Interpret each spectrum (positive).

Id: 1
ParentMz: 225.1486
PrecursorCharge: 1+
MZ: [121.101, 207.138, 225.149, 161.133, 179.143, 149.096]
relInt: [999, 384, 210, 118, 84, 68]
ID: Ion C13H21O3+, likely [M+H]+ of C13H20O3; structure open. Estimated probability 0.94. Retention time: 6.6 min.
Peaks: 121.101 C9H13+; 149.096 C10H13O+; 161.133 C12H17+; 179.143 C12H19O+; 207.138 C13H19O2+; 225.149 precursor

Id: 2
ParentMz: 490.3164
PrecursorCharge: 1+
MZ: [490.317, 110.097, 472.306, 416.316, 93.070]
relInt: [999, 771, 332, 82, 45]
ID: Ion formula C28H44NO6+; adduct and structure open. Estimated probability 1.00. Retention time: 6.6 min.
Peaks: 93.070 C7H9+; 110.097 C7H12N+; 416.316 C26H42NO3+; 472.306 C28H42NO5+; 490.317 precursor

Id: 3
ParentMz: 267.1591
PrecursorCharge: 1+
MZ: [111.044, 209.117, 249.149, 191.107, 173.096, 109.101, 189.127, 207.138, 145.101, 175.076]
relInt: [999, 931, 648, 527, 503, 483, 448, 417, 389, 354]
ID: Ion C15H23O4+, likely [M+H]+ of C15H22O4; structure open. Estimated probability 0.79. Retention time: 6.6 min.
Peaks: 109.101 C8H13+; 111.044 C6H7O2+; 145.101 C11H13+; 173.096 C12H13O+; 189.127 C13H17O+; 191.107 C12H15O2+; 207.138 C13H19O2+; 209.117 C12H17O3+; 249.149 C15H21O3+

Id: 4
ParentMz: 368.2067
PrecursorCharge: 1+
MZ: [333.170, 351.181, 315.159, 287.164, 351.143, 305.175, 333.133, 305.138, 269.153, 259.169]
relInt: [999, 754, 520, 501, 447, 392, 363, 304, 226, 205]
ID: Ion C19H30NO6+, likely [M+NH4]+ of C19H26O6; structure open. Estimated probability 0.97. Retention time: 6.6 min.
Peaks: 259.169 C17H23O2+; 269.153 C18H21O2+; 287.164 C18H23O3+; 305.138 C17H21O5+; 305.175 C18H25O4+; 315.159 C19H23O4+; 333.170 C19H25O5+; 351.181 C19H27O6+

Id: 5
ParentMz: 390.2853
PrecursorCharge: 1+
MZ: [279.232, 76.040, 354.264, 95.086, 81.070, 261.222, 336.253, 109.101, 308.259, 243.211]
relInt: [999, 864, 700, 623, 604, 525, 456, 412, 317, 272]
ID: Ion C20H40NO6+, likely [M+H]+ of C20H39NO6; structure open. Class: Carboxylic acids and derivatives. Estimated probability 0.98. Retention time: 6.6 min.
Ranked candidates for C20H39NO6 [M+H]+: O=C(O)CNC(=O)CCCCCCCC(O)C(O)CCCCCCCCO (in silico) 0.12; none of these 0.88
Peaks: 76.040 C2H6NO2+; 81.070 C6H9+; 95.086 C7H11+; 109.101 C8H13+; 243.211 C18H27+; 261.222 C18H29O+; 279.232 C18H31O2+; 308.259 C19H34NO2+; 336.253 C20H34NO3+; 354.264 C20H36NO4+

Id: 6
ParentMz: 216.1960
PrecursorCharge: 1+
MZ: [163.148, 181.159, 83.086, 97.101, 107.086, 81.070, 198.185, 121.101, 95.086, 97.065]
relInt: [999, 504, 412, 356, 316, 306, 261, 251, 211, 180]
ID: Ion formula C12H26NO2+; adduct and structure open. Estimated probability 1.00. Retention time: 6.6 min.
Peaks: 81.070 C6H9+; 83.086 C6H11+; 95.086 C7H11+; 97.065 C6H9O+; 97.101 C7H13+; 107.086 C8H11+; 121.101 C9H13+; 163.148 C12H19+; 181.159 C12H21O+; 198.185 C12H24NO+

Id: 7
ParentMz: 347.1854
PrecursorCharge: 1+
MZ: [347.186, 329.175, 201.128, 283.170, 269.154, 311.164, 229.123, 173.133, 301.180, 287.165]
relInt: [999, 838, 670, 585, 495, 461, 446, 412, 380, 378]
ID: Ion formula C20H27O5+; adduct and structure open. Estimated probability 1.00. Retention time: 6.6 min.
Peaks: 173.133 C13H17+; 201.128 C14H17O+; 229.123 C15H17O2+; 269.154 C18H21O2+; 283.170 C19H23O2+; 287.165 C18H23O3+; 301.180 C19H25O3+; 311.164 C20H23O3+; 329.175 C20H25O4+; 347.186 precursor

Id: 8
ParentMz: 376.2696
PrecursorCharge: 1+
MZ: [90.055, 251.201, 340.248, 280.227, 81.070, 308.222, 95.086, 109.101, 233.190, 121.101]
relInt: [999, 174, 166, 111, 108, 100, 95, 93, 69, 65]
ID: Ion C19H38NO6+, likely [M+H]+ of C19H37NO6; structure open. Class: Carboxylic acids and derivatives. Estimated probability 0.99. Retention time: 6.7 min.
Peaks: 81.070 C6H9+; 90.055 C3H8NO2+; 95.086 C7H11+; 109.101 C8H13+; 121.101 C9H13+; 233.190 C16H25O+; 251.201 C16H27O2+; 280.227 C17H30NO2+; 308.222 C18H30NO3+; 340.248 C19H34NO4+

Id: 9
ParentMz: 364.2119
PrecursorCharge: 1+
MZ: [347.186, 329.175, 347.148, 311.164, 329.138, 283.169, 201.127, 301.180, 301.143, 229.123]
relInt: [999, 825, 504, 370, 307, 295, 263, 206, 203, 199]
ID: Ion C20H30NO5+, likely [M+NH4]+ of C20H26O5; structure open. Estimated probability 0.99. Retention time: 6.7 min.
Peaks: 201.127 C14H17O+; 229.123 C15H17O2+; 283.169 C19H23O2+; 301.143 C18H21O4+; 301.180 C19H25O3+; 311.164 C20H23O3+; 329.175 C20H25O4+; 347.186 C20H27O5+

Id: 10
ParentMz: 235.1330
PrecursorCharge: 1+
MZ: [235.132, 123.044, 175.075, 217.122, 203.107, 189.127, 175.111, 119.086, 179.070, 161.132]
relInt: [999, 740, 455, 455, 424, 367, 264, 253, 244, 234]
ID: Ion formula C14H19O3+; adduct and structure open. Estimated probability 1.00. Retention time: 6.8 min.
Peaks: 119.086 C9H11+; 123.044 C7H7O2+; 161.132 C12H17+; 175.075 C11H11O2+; 175.111 C12H15O+; 179.070 C10H11O3+; 189.127 C13H17O+; 203.107 C13H15O2+; 217.122 C14H17O2+; 235.132 precursor

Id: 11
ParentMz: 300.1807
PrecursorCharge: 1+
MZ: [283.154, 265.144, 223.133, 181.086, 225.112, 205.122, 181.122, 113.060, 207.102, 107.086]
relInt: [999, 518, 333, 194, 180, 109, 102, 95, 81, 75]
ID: Ion C15H26NO5+, likely [M+NH4]+ of C15H22O5; structure open. Estimated probability 0.99. Retention time: 6.8 min.
Peaks: 107.086 C8H11+; 113.060 C6H9O2+; 181.086 C10H13O3+; 181.122 C11H17O2+; 205.122 C13H17O2+; 207.102 C12H15O3+; 223.133 C13H19O3+; 225.112 C12H17O4+; 265.144 C15H21O4+; 283.154 C15H23O5+

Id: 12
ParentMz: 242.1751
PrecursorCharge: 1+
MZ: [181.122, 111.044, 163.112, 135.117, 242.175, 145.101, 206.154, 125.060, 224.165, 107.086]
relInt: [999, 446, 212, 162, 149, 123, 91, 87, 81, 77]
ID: Ion formula C13H24NO3+; adduct and structure open. Estimated probability 1.00. Retention time: 6.8 min.
Peaks: 107.086 C8H11+; 111.044 C6H7O2+; 125.060 C7H9O2+; 135.117 C10H15+; 145.101 C11H13+; 163.112 C11H15O+; 181.122 C11H17O2+; 206.154 C13H20NO+; 224.165 C13H22NO2+; 242.175 precursor

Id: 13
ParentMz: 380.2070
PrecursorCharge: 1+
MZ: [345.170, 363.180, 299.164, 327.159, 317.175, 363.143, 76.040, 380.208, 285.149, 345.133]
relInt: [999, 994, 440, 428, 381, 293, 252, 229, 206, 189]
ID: Ion formula C20H30NO6+; adduct and structure open. Estimated probability 1.00. Retention time: 6.8 min.
Peaks: 285.149 C18H21O3+; 299.164 C19H23O3+; 317.175 C19H25O4+; 327.159 C20H23O4+; 345.170 C20H25O5+; 363.180 C20H27O6+; 380.208 precursor

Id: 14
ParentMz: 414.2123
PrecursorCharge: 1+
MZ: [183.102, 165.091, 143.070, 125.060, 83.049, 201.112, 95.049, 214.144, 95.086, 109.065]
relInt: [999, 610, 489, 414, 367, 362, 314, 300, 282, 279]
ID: Ion formula C20H32NO8+; adduct and structure open. Estimated probability 1.00. Retention time: 6.8 min.
Peaks: 83.049 C5H7O+; 95.049 C6H7O+; 95.086 C7H11+; 109.065 C7H9O+; 125.060 C7H9O2+; 143.070 C7H11O3+; 165.091 C10H13O2+; 183.102 C10H15O3+; 201.112 C10H17O4+; 214.144 C11H20NO3+

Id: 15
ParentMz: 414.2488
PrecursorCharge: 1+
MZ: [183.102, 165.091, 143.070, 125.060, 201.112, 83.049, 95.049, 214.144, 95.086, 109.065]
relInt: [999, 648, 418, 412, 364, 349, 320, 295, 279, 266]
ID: Ion C21H36NO7+, likely [M+H]+ of C21H35NO7; structure open. Estimated probability 0.90. Retention time: 6.8 min.
Peaks: 83.049 C5H7O+; 95.049 C6H7O+; 95.086 C7H11+; 109.065 C7H9O+; 125.060 C7H9O2+; 143.070 C7H11O3+; 165.091 C10H13O2+; 183.102 C10H15O3+; 201.112 C10H17O4+; 214.144 C11H20NO3+

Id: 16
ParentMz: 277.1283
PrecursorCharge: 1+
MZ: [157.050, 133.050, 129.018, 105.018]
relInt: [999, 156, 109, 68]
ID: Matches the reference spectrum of Triethyl citrate. Formula C12H20O7, ion [M+H]+, structure C(C)OC(=O)C(O)(CC(=O)OCC)CC(=O)OCC. Belongs to Organic acids and derivatives > Carboxylic acids and derivatives. Retention time: 6.8 min.
Peaks: 105.018 C3H5O4+; 129.018 C5H5O4+; 133.050 C5H9O4+; 157.050 C7H9O4+

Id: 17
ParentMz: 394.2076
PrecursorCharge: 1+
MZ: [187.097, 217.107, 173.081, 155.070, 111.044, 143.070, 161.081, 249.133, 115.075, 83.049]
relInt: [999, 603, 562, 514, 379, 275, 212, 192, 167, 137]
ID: Ion C17H32NO9+, likely [M+NH4]+ of C17H28O9; structure open. Class: Carboxylic acids and derivatives. Estimated probability 0.95. Retention time: 6.8 min.
Ranked candidates for C17H28O9 [M+NH4]+: COC(=O)CCCCC(=O)OCCOCCOC(=O)CCCCC(=O)O (in silico) 0.14; none of these 0.86
Peaks: 83.049 C5H7O+; 111.044 C6H7O2+; 115.075 C6H11O2+; 143.070 C7H11O3+; 155.070 C8H11O3+; 161.081 C7H13O4+; 173.081 C8H13O4+; 187.097 C9H15O4+; 217.107 C10H17O5+; 249.133 C11H21O6+

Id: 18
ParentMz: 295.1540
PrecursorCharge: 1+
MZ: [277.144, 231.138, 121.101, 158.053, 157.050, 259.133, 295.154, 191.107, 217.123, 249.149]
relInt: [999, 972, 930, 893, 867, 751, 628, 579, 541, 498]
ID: Ion C16H23O5+, likely [M+H]+ of C16H22O5; structure open. Estimated probability 0.93. Retention time: 6.8 min.
Peaks: 121.101 C9H13+; 157.050 C7H9O4+; 191.107 C12H15O2+; 217.123 C14H17O2+; 231.138 C15H19O2+; 249.149 C15H21O3+; 259.133 C16H19O3+; 277.144 C16H21O4+; 295.154 precursor

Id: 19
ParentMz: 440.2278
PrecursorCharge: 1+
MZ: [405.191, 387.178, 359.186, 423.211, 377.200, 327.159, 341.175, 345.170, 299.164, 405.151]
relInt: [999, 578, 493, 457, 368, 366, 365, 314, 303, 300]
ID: Ion C22H34NO8+, likely [M+NH4]+ of C22H30O8; structure open. Estimated probability 0.95. Retention time: 6.8 min.
Peaks: 299.164 C19H23O3+; 327.159 C20H23O4+; 341.175 C21H25O4+; 345.170 C20H25O5+; 359.186 C21H27O5+; 405.191 C22H29O7+

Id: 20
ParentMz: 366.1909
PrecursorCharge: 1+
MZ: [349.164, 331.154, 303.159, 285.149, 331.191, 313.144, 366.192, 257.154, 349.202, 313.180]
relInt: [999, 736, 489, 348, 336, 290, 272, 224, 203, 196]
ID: Ion formula C19H28NO6+; adduct and structure open. Estimated probability 1.00. Retention time: 6.8 min.
Peaks: 257.154 C17H21O2+; 285.149 C18H21O3+; 303.159 C18H23O4+; 313.144 C19H21O4+; 331.154 C19H23O5+; 349.164 C19H25O6+; 366.192 precursor

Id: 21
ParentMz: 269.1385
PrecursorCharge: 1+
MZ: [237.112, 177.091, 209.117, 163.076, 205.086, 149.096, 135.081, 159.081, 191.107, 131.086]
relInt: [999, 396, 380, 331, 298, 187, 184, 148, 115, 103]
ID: Ion C14H21O5+, likely [M+H]+ of C14H20O5; structure open. Estimated probability 0.96. Retention time: 6.8 min.
Peaks: 131.086 C10H11+; 135.081 C9H11O+; 149.096 C10H13O+; 159.081 C11H11O+; 163.076 C10H11O2+; 177.091 C11H13O2+; 191.107 C12H15O2+; 205.086 C12H13O3+; 209.117 C12H17O3+; 237.112 C13H17O4+

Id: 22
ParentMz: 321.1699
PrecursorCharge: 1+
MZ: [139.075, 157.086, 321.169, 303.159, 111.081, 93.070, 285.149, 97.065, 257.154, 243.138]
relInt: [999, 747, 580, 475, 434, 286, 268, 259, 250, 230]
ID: Ion formula C18H25O5+; adduct and structure open. Estimated probability 1.00. Retention time: 6.9 min.
Peaks: 93.070 C7H9+; 97.065 C6H9O+; 111.081 C7H11O+; 139.075 C8H11O2+; 157.086 C8H13O3+; 243.138 C16H19O2+; 257.154 C17H21O2+; 285.149 C18H21O3+; 303.159 C18H23O4+; 321.169 precursor

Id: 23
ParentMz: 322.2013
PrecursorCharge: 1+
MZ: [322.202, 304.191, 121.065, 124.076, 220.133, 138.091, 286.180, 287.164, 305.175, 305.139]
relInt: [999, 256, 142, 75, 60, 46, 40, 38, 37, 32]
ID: Ion formula C18H28NO4+; adduct and structure open. Estimated probability 1.00. Retention time: 6.9 min.
Peaks: 121.065 C8H9O+; 124.076 C7H10NO+; 138.091 C8H12NO+; 220.133 C13H18NO2+; 286.180 C18H24NO2+; 287.164 C18H23O3+; 304.191 C18H26NO3+; 305.175 C18H25O4+; 322.202 precursor

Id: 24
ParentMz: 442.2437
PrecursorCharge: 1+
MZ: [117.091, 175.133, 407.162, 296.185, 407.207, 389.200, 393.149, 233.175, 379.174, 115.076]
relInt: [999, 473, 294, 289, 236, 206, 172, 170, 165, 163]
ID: Ion formula C22H36NO8+; adduct and structure open. Estimated probability 0.98. Retention time: 7.0 min.
Peaks: 115.076 C6H11O2+; 117.091 C6H13O2+; 175.133 C9H19O3+; 233.175 C12H25O4+; 296.185 C16H26NO4+; 407.207 C22H31O7+

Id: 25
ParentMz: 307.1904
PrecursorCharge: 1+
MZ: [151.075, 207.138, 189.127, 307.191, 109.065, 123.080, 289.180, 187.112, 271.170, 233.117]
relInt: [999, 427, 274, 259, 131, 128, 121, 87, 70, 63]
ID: Ion formula C18H27O4+; adduct and structure open. Estimated probability 1.00. Retention time: 7.0 min.
Peaks: 109.065 C7H9O+; 123.080 C8H11O+; 151.075 C9H11O2+; 187.112 C13H15O+; 189.127 C13H17O+; 207.138 C13H19O2+; 233.117 C14H17O3+; 271.170 C18H23O2+; 289.180 C18H25O3+; 307.191 precursor

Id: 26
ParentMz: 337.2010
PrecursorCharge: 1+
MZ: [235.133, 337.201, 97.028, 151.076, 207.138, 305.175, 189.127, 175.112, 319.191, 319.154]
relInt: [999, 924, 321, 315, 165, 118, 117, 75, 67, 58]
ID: Ion formula C19H29O5+; adduct and structure open. Estimated probability 1.00. Retention time: 7.0 min.
Peaks: 97.028 C5H5O2+; 151.076 C9H11O2+; 175.112 C12H15O+; 189.127 C13H17O+; 207.138 C13H19O2+; 235.133 C14H19O3+; 305.175 C18H25O4+; 319.191 C19H27O4+; 337.201 precursor

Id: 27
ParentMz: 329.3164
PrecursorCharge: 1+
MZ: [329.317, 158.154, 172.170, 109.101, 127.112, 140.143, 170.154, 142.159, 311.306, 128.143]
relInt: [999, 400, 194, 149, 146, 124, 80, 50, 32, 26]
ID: Ion formula C19H41N2O2+; adduct and structure open. Estimated probability 0.99. Retention time: 7.0 min.
Peaks: 109.101 C8H13+; 127.112 C8H15O+; 128.143 C8H18N+; 140.143 C9H18N+; 142.159 C9H20N+; 158.154 C9H20NO+; 170.154 C10H20NO+; 172.170 C10H22NO+; 311.306 C19H39N2O+; 329.317 precursor

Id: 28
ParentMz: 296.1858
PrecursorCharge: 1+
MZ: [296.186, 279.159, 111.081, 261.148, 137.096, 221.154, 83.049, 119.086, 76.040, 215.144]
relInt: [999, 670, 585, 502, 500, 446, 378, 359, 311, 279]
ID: Ion formula C16H26NO4+; adduct and structure open. Estimated probability 0.98. Retention time: 7.0 min.
Peaks: 76.040 C2H6NO2+; 83.049 C5H7O+; 111.081 C7H11O+; 119.086 C9H11+; 137.096 C9H13O+; 215.144 C15H19O+; 221.154 C14H21O2+; 261.148 C16H21O3+; 279.159 C16H23O4+; 296.186 precursor

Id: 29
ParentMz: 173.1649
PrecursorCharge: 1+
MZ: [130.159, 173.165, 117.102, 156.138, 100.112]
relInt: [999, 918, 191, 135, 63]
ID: Ion C9H21N2O+, likely [M+H]+ of C9H20N2O; structure open. Class: Organic carbonic acids and derivatives. Estimated probability 0.99. Retention time: 7.1 min.
Ranked candidates for C9H20N2O [M+H]+: 1,1-dibutylurea, CCCCN(CCCC)C(N)=O 0.46; none of these 0.54
Peaks: 100.112 C6H14N+; 117.102 C5H13N2O+; 130.159 C8H20N+; 156.138 C9H18NO+; 173.165 precursor

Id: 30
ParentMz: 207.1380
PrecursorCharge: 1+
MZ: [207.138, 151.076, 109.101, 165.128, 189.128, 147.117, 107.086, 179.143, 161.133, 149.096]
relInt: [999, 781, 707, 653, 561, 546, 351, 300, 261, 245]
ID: Ion formula C13H19O2+; adduct and structure open. Estimated probability 1.00. Retention time: 7.1 min.
Peaks: 107.086 C8H11+; 109.101 C8H13+; 147.117 C11H15+; 149.096 C10H13O+; 151.076 C9H11O2+; 161.133 C12H17+; 165.128 C11H17O+; 179.143 C12H19O+; 189.128 C13H17O+; 207.138 precursor

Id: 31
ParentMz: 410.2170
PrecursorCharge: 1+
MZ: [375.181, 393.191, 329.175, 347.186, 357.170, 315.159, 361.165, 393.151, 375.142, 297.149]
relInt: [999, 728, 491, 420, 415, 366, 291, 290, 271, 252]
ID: Ion C21H32NO7+, likely [M+NH4]+ of C21H28O7; structure open. Estimated probability 0.97. Retention time: 7.2 min.
Peaks: 297.149 C19H21O3+; 315.159 C19H23O4+; 329.175 C20H25O4+; 347.186 C20H27O5+; 357.170 C21H25O5+; 361.165 C20H25O6+; 375.181 C21H27O6+; 393.191 C21H29O7+

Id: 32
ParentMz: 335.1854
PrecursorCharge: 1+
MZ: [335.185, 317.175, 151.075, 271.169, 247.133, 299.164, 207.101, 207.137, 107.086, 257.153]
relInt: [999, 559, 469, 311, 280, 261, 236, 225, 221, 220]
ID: Ion formula C19H27O5+; adduct and structure open. Estimated probability 0.99. Retention time: 7.2 min.
Peaks: 107.086 C8H11+; 151.075 C9H11O2+; 207.101 C12H15O3+; 207.137 C13H19O2+; 247.133 C15H19O3+; 257.153 C17H21O2+; 271.169 C18H23O2+; 299.164 C19H23O3+; 317.175 C19H25O4+; 335.185 precursor

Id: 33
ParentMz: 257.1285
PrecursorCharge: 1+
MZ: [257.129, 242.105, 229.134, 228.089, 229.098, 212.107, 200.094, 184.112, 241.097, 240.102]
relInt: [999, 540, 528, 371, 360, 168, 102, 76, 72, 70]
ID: Ion formula C15H17N2O2+; adduct and structure open. Estimated probability 1.00. Retention time: 7.2 min.
Peaks: 184.112 C13H14N+; 200.094 C12H12N2O+•; 212.107 C14H14NO+; 228.089 C13H12N2O2+•; 229.098 C13H13N2O2+; 229.134 C14H17N2O+; 240.102 C15H14NO2+; 241.097 C14H13N2O2+; 242.105 C14H14N2O2+•; 257.129 precursor

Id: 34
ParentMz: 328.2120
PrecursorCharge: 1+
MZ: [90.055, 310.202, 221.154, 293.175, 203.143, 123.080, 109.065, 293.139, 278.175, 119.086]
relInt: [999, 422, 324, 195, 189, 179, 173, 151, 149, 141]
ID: Ion formula C17H30NO5+; adduct and structure open. Estimated probability 0.98. Retention time: 7.2 min.
Peaks: 90.055 C3H8NO2+; 109.065 C7H9O+; 119.086 C9H11+; 123.080 C8H11O+; 203.143 C14H19O+; 221.154 C14H21O2+; 278.175 C16H24NO3+; 293.175 C17H25O4+; 310.202 C17H28NO4+

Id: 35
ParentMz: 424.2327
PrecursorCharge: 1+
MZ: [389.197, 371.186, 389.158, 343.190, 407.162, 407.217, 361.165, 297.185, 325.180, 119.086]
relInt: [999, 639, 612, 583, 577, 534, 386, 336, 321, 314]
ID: Ion C22H34NO7+, likely [M+NH4]+ of C22H30O7; structure open. Estimated probability 0.95. Retention time: 7.2 min.
Peaks: 119.086 C9H11+; 297.185 C20H25O2+; 325.180 C21H25O3+; 343.190 C21H27O4+; 361.165 C20H25O6+; 371.186 C22H27O5+; 389.197 C22H29O6+

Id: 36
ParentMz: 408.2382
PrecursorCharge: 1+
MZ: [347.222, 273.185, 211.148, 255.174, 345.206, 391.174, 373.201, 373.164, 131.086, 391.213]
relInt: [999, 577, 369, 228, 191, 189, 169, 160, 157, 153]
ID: Ion C22H34NO6+, likely [M+NH4]+ of C22H30O6; structure open. Estimated probability 0.99. Retention time: 7.3 min.
Peaks: 131.086 C10H11+; 211.148 C16H19+; 255.174 C18H23O+; 273.185 C18H25O2+; 345.206 C21H29O4+; 347.222 C21H31O4+; 373.201 C22H29O5+; 391.213 C22H31O6+

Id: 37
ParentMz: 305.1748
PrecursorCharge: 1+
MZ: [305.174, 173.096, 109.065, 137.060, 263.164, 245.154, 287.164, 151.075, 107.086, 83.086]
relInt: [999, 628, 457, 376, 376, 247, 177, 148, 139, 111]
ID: Ion formula C18H25O4+; adduct and structure open. Estimated probability 1.00. Retention time: 7.3 min.
Peaks: 83.086 C6H11+; 107.086 C8H11+; 109.065 C7H9O+; 137.060 C8H9O2+; 151.075 C9H11O2+; 173.096 C12H13O+; 245.154 C16H21O2+; 263.164 C16H23O3+; 287.164 C18H23O3+; 305.174 precursor

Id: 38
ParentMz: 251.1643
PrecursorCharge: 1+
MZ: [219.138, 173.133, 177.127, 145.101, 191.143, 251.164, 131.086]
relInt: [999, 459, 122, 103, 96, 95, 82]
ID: Ion formula C15H23O3+; adduct and structure open. Estimated probability 1.00. Retention time: 7.3 min.
Peaks: 131.086 C10H11+; 145.101 C11H13+; 173.133 C13H17+; 177.127 C12H17O+; 191.143 C13H19O+; 219.138 C14H19O2+; 251.164 precursor

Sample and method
Source given for the study: Ocean Environmental Samples
Mass spectrometer: Q Exactive
Run details: method: Q Exactive LC-MS
Data set: 220420 PlumesBlooms EnvMetabOrbi
Keywords: Ocean
